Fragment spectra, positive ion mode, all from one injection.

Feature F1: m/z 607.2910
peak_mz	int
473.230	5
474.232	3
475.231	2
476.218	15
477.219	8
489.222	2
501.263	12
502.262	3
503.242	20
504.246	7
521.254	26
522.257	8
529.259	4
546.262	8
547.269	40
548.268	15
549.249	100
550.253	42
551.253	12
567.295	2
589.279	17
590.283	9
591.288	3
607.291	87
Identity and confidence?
Formula only (level 4): C29H35FN10O4, [M+H]+. It comes off at 238 s.
Annotated peaks: 476.218: C28H26N7O+ (loss of CH10FN3O3); 529.259: C27H30FN10O+ (loss of C2H6O3); 547.269: C27H32FN10O2+ (loss of C2H4O2); 549.249: C26H30FN10O3+ (loss of C3H6O); 589.279: C29H34FN10O3+ (loss of H2O); 607.291: C29H36FN10O4+ precursor

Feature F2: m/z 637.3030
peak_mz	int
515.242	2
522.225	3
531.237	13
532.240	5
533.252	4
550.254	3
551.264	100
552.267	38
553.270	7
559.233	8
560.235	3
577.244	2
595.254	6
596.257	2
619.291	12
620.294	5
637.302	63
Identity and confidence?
Ion C36H44F2N2O4P+; neutral C36H43F2N2O4P, RDBE 16; structure open. It comes off at 313 s.
Annotated peaks: 595.254: C33H38F2N2O4P+ (loss of C3H6); 619.291: C36H42F2N2O3P+ (loss of H2O); 637.302: C36H44F2N2O4P+ precursor

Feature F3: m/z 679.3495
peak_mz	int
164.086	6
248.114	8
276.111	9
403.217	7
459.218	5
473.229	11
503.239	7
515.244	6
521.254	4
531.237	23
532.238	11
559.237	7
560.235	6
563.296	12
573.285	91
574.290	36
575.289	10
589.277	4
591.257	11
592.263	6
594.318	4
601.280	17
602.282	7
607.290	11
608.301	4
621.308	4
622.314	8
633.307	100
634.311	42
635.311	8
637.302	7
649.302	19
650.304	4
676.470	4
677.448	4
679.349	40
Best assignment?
Ion C40H47N4O6+, likely [M+H]+ of C40H46N4O6; structure open. Likely class: Tetrapyrroles and derivatives. It comes off at 389 s.
Annotated peaks: 248.114: C10H18NO6+; 403.217: C29H27N2+; 531.237: C33H31N4O3+ (loss of C7H16O3); 573.285: C36H37N4O3+ (loss of C4H10O3); 601.280: C37H37N4O4+ (loss of C3H10O2); 607.290: C36H39N4O5+ (loss of C4H8O); 633.307: C38H41N4O5+ (loss of C2H6O); 637.302: C37H41N4O6+ (loss of C3H6); 649.302: C38H41N4O6+ (loss of C2H6); 679.349: C40H47N4O6+ precursor

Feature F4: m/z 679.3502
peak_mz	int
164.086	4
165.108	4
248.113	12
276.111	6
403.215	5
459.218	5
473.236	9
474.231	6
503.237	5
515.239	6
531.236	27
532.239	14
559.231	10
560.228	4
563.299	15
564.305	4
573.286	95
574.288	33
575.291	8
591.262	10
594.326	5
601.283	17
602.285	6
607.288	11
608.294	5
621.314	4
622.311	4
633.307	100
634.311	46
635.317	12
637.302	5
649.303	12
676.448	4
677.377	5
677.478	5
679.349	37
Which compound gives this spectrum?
Ion C40H47N4O6+, likely [M+H]+ of C40H46N4O6; structure open. Likely class: Tetrapyrroles and derivatives. It comes off at 391 s.
Annotated peaks: 248.113: C10H18NO6+; 503.237: C38H31O+ (loss of C2H16N4O5); 531.236: C30H33N3O6+•; 532.239: C37H30N3O+ (loss of C3H17NO5); 563.299: C32H41N3O6+•; 573.286: C36H37N4O3+ (loss of C4H10O3); 633.307: C38H41N4O5+ (loss of C2H6O); 637.302: C37H41N4O6+ (loss of C3H6); 649.303: C38H41N4O6+ (loss of C2H6); 679.349: C40H47N4O6+ precursor

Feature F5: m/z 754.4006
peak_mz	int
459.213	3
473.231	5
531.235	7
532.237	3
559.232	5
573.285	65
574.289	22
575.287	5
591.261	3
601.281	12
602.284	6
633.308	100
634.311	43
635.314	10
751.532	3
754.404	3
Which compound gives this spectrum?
Ion C41H50F2N9O3+; neutral C41H49F2N9O3, RDBE 21; structure open. It comes off at 433 s.
Annotated peaks: 473.231: C26H29N6O3+; 573.285: C36H37N4O3+ (loss of C5H13F2N5); 633.308: C36H38FN8O2+ (loss of C5H12FNO); 754.404: C41H50F2N9O3+ precursor

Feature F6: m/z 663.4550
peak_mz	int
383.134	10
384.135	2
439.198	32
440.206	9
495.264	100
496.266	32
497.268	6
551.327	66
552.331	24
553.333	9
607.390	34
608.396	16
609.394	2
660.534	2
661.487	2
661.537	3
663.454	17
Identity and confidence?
Neutral formula C42H63O4P ([M+H]+); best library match Tris(2,4-di-tert-butylphenyl)phosphate, SMILES c1cc(OP(=O)(Oc2ccc(C(C)(C)C)cc2C(C)(C)C)Oc2ccc(C(C)(C)C)cc2C(C)(C)C)c(C(C)(C)C)cc1C(C)(C)C. Compound class: Organic acids and derivatives > Organic phosphoric acids and derivatives. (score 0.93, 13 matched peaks). It comes off at 481 s.
Annotated peaks: 551.327: C34H48O4P+ (loss of C8H16); 607.390: C38H56O4P+ (loss of C4H8); 663.454: C42H64O4P+ precursor

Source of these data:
Organism or sample type: Moorena bouillonii
Instrument: impact HD
Sample metadata: shrimp association: shrimp; material: cyanobacterial biomass; latitude and longitude as deposited: 15.16 N, 145.76 E; extract: dichloromethane-methanol (2:1); setting: Saipan
Study: Moorena bouillonii extracts
MassIVE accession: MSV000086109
